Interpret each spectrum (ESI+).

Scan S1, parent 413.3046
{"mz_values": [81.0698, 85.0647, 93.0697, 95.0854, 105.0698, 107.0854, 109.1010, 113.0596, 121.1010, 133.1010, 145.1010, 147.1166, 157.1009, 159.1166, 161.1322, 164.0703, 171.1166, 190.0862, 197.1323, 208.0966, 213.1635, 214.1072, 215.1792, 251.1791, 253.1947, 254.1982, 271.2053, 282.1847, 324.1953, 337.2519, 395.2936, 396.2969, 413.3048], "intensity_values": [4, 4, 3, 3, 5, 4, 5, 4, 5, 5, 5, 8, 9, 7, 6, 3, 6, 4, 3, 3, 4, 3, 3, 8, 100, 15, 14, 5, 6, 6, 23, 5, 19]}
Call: Ion formula C27H41O3+; adduct and structure open. Class: Steroids and steroid derivatives. Confidence 0.99. RT = 5.2 min.
Peak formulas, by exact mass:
- 85.0647 = C5H9O+
- 105.0698 = C8H9+
- 107.0854 = C8H11+
- 109.1010 = C8H13+
- 113.0596 = C6H9O2+
- 121.1010 = C9H13+
- 133.1010 = C10H13+
- 145.1010 = C11H13+
- 147.1166 = C11H15+
- 157.1009 = C12H13+
- 159.1166 = C12H15+
- 161.1322 = C12H17+
- 171.1166 = C13H15+
- 251.1791 = C19H23+ (loss of C8H18O3)
- 253.1947 = C19H25+ (loss of C8H16O3)
- 271.2053 = C19H27O+ (loss of C8H14O2)
- 337.2519 = C24H33O+ (loss of C3H8O2)
- 395.2936 = C27H39O2+ (loss of H2O)
- 413.3048 = precursor

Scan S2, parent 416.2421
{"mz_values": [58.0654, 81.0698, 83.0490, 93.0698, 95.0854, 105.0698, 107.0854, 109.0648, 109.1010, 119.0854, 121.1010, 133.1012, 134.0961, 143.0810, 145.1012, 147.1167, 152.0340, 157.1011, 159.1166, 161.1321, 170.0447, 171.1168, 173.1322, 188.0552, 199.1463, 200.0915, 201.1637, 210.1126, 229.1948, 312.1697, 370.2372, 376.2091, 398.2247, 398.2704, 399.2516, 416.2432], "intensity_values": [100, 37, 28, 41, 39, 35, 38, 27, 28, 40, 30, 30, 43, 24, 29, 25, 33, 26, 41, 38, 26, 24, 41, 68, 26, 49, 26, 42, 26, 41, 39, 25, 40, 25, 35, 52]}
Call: C24H34NO5+; most likely C24H33NO5 as [M+H]+. No structure assigned. Confidence 0.96. RT = 5.1 min.
Peak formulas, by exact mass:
- 58.0654 = C3H8N+
- 81.0698 = C6H9+
- 83.0490 = C5H7O+
- 93.0698 = C7H9+
- 95.0854 = C7H11+
- 105.0698 = C8H9+
- 107.0854 = C8H11+
- 109.0648 = C7H9O+
- 109.1010 = C8H13+
- 119.0854 = C9H11+
- 121.1010 = C9H13+
- 133.1012 = C10H13+
- 134.0961 = C9H12N+
- 145.1012 = C11H13+
- 147.1167 = C11H15+
- 152.0340 = C7H6NO3+
- 157.1011 = C12H13+
- 159.1166 = C12H15+
- 161.1321 = C12H17+
- 170.0447 = C7H8NO4+
- 171.1168 = C13H15+
- 173.1322 = C13H17+
- 188.0552 = C7H10NO5+
- 200.0915 = C9H14NO4+
- 201.1637 = C15H21+
- 210.1126 = C11H16NO3+
- 229.1948 = C17H25+ (loss of C7H9NO5)
- 370.2372 = C23H32NO3+ (loss of CH2O2)
- 416.2432 = precursor

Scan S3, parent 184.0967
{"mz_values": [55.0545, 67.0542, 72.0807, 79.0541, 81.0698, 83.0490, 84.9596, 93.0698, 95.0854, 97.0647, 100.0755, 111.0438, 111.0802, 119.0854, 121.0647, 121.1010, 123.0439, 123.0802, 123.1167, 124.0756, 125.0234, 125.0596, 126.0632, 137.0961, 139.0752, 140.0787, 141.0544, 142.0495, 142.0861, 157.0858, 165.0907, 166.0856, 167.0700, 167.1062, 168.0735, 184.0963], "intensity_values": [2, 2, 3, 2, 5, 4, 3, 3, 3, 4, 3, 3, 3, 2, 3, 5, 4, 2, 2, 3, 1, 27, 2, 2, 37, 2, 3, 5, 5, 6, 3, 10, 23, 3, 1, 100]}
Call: C9H14NO3+; most likely C9H13NO3 as [M+H]+. No structure assigned. Confidence 0.93. RT = 5.2 min.
Peak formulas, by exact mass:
- 55.0545 = C4H7+ (loss of C5H7NO3)
- 67.0542 = C5H7+ (loss of C4H7NO3)
- 72.0807 = C4H10N+ (loss of C5H4O3)
- 79.0541 = C6H7+ (loss of C3H7NO3)
- 81.0698 = C6H9+ (loss of C3H5NO3)
- 83.0490 = C5H7O+ (loss of C4H7NO2)
- 93.0698 = C7H9+ (loss of C2H5NO3)
- 95.0854 = C7H11+ (loss of C2H3NO3)
- 97.0647 = C6H9O+ (loss of C3H5NO2)
- 100.0755 = C5H10NO+ (loss of C4H4O2)
- 111.0438 = C6H7O2+ (loss of C3H7NO)
- 111.0802 = C7H11O+ (loss of C2H3NO2)
- 121.0647 = C8H9O+ (loss of CH5NO2)
- 123.0439 = C7H7O2+ (loss of C2H7NO)
- 123.0802 = C8H11O+ (loss of CH3NO2)
- 124.0756 = C7H10NO+ (loss of C2H4O2)
- 125.0596 = C7H9O2+ (loss of C2H5NO)
- 139.0752 = C8H11O2+ (loss of CH3NO)
- 141.0544 = C7H9O3+ (loss of C2H5N)
- 142.0495 = C6H8NO3+ (loss of C3H6)
- 142.0861 = C7H12NO2+ (loss of C2H2O)
- 157.0858 = C8H13O3+ (loss of HCN)
- 166.0856 = C9H12NO2+ (loss of H2O)
- 167.0700 = C9H11O3+ (loss of NH3)
- 184.0963 = precursor
Ranked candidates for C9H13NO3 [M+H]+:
- 20% 3-Aipta, CC(=O)C1=C(O)C(C(C)C)NC1=O
- 80% not listed

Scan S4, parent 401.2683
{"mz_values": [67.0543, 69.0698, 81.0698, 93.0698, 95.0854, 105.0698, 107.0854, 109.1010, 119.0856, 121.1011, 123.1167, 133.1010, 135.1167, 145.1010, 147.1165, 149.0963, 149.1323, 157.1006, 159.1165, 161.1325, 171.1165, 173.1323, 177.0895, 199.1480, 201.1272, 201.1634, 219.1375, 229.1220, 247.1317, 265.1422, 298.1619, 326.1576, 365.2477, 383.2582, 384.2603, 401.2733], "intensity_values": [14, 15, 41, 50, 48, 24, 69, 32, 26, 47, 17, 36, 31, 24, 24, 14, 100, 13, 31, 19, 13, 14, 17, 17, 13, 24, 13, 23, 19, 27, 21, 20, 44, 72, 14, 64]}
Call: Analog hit: terpestacin | CC1=CCC2(C)C(=O)C(O)=C(C(C)CO)C2CC=C(C)C(O)CCC(C)=CCC1 | [M+H-H2O]+ | delta +15.9949 | +O. That gives C25H37O4+. Suggests an extra oxygen (hydroxylated or oxidized form). Treat the relationship as a lead only. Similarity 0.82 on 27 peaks. RT = 5.2 min.
Peak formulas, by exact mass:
- 81.0698 = C6H9+
- 93.0698 = C7H9+
- 95.0854 = C7H11+
- 105.0698 = C8H9+
- 107.0854 = C8H11+
- 109.1010 = C8H13+
- 119.0856 = C9H11+
- 121.1011 = C9H13+
- 123.1167 = C9H15+
- 133.1010 = C10H13+
- 135.1167 = C10H15+
- 145.1010 = C11H13+
- 147.1165 = C11H15+
- 149.0963 = C10H13O+
- 149.1323 = C11H17+
- 157.1006 = C12H13+
- 159.1165 = C12H15+
- 161.1325 = C12H17+
- 173.1323 = C13H17+
- 201.1272 = C14H17O+
- 201.1634 = C15H21+
- 219.1375 = C14H19O2+ (loss of C11H18O2)
- 229.1220 = C15H17O2+ (loss of C10H20O2)
- 247.1317 = C15H19O3+ (loss of C10H18O)
- 365.2477 = C25H33O2+ (loss of 2 H2O)
- 383.2582 = C25H35O3+ (loss of H2O)

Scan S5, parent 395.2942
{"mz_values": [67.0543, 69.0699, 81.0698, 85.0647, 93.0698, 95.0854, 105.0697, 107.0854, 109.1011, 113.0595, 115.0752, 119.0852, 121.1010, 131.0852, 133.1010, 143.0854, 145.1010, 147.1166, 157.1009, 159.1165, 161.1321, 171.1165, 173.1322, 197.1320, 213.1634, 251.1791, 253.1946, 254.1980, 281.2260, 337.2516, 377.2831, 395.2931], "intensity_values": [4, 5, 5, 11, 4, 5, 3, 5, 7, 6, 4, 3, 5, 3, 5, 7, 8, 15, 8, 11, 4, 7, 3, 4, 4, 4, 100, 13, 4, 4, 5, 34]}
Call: Ion formula C27H39O2+; adduct and structure open. Class: Steroids and steroid derivatives. Confidence 1.00. RT = 5.1 min.
Peak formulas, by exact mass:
- 69.0699 = C5H9+
- 81.0698 = C6H9+
- 85.0647 = C5H9O+
- 93.0698 = C7H9+
- 95.0854 = C7H11+
- 107.0854 = C8H11+
- 109.1011 = C8H13+
- 113.0595 = C6H9O2+
- 121.1010 = C9H13+
- 133.1010 = C10H13+
- 143.0854 = C11H11+
- 145.1010 = C11H13+
- 147.1166 = C11H15+
- 157.1009 = C12H13+
- 159.1165 = C12H15+
- 161.1321 = C12H17+
- 171.1165 = C13H15+
- 251.1791 = C19H23+ (loss of C8H16O2)
- 253.1946 = C19H25+ (loss of C8H14O2)
- 337.2516 = C24H33O+ (loss of C3H6O)
- 377.2831 = C27H37O+ (loss of H2O)
- 395.2931 = precursor

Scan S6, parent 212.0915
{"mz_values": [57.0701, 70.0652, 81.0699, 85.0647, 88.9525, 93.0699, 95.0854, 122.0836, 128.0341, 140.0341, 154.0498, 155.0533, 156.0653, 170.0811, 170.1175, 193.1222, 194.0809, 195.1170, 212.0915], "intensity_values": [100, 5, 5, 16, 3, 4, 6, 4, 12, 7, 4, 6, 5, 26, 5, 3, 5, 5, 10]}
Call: Ion formula C10H14NO4+; adduct and structure open. Confidence 0.99. RT = 5.1 min.
Peak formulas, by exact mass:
- 57.0701 = C4H9+ (loss of C6H5NO4)
- 70.0652 = C4H8N+ (loss of C6H6O4)
- 81.0699 = C6H9+ (loss of C4H5NO4)
- 85.0647 = C5H9O+ (loss of C5H5NO3)
- 95.0854 = C7H11+ (loss of C3H3NO4)
- 128.0341 = C5H6NO3+ (loss of C5H8O)
- 140.0341 = C6H6NO3+ (loss of C4H8O)
- 156.0653 = C7H10NO3+ (loss of C3H4O)
- 170.0811 = C8H12NO3+ (loss of C2H2O)
- 194.0809 = C10H12NO3+ (loss of H2O)
- 212.0915 = precursor

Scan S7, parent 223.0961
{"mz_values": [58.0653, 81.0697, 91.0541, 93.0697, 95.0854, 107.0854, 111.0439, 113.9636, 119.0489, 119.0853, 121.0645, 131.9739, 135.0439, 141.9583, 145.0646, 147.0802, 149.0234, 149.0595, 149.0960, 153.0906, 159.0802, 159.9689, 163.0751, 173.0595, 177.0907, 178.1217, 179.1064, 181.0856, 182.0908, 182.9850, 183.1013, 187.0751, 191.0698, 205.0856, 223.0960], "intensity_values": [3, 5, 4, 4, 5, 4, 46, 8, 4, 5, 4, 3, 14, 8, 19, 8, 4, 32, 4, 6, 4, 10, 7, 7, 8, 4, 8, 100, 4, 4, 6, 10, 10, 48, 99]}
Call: Ion formula C12H15O4+; adduct and structure open. Confidence 1.00. RT = 5.1 min.
Peak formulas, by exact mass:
- 81.0697 = C6H9+ (loss of C6H6O4)
- 93.0697 = C7H9+ (loss of C5H6O4)
- 95.0854 = C7H11+ (loss of C5H4O4)
- 111.0439 = C6H7O2+ (loss of C6H8O2)
- 119.0853 = C9H11+ (loss of C3H4O4)
- 135.0439 = C8H7O2+ (loss of C4H8O2)
- 145.0646 = C10H9O+ (loss of C2H6O3)
- 147.0802 = C10H11O+ (loss of C2H4O3)
- 149.0595 = C9H9O2+ (loss of C3H6O2)
- 153.0906 = C9H13O2+ (loss of C3H2O2)
- 159.0802 = C11H11O+ (loss of CH2O2 + H2O)
- 163.0751 = C10H11O2+ (loss of C2H4O2)
- 173.0595 = C11H9O2+ (loss of CH6O2)
- 177.0907 = C11H13O2+ (loss of CH2O2)
- 179.1064 = C11H15O2+ (loss of CO2)
- 181.0856 = C10H13O3+ (loss of C2H2O)
- 187.0751 = C12H11O2+ (loss of 2 H2O)
- 191.0698 = C11H11O3+ (loss of CH4O)
- 205.0856 = C12H13O3+ (loss of H2O)
- 223.0960 = precursor

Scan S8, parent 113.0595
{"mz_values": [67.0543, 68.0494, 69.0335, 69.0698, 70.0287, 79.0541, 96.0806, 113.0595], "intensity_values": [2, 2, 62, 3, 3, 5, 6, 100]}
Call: Ion formula C6H9O2+; adduct and structure open. Confidence 1.00. RT = 5.1 min.
Peak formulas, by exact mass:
- 69.0335 = C4H5O+ (loss of C2H4O)
- 69.0698 = C5H9+ (loss of CO2)
- 113.0595 = precursor
Ranked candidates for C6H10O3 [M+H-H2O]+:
- 39% (Hydroxyethyl)methacrylate, C=C(C)C(=O)OCCO
- 61% not listed

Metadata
Organism or sample type: Alternaria
MS platform: Q Exactive
Study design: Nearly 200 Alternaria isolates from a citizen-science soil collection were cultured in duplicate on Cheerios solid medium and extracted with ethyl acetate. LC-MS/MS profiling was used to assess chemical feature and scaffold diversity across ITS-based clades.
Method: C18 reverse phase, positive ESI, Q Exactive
Time: 3 weeks
Extract: ethyl acetate
Material: fungal culture extract
Study: Chemical and Genetic Fungal Diversity
Accession: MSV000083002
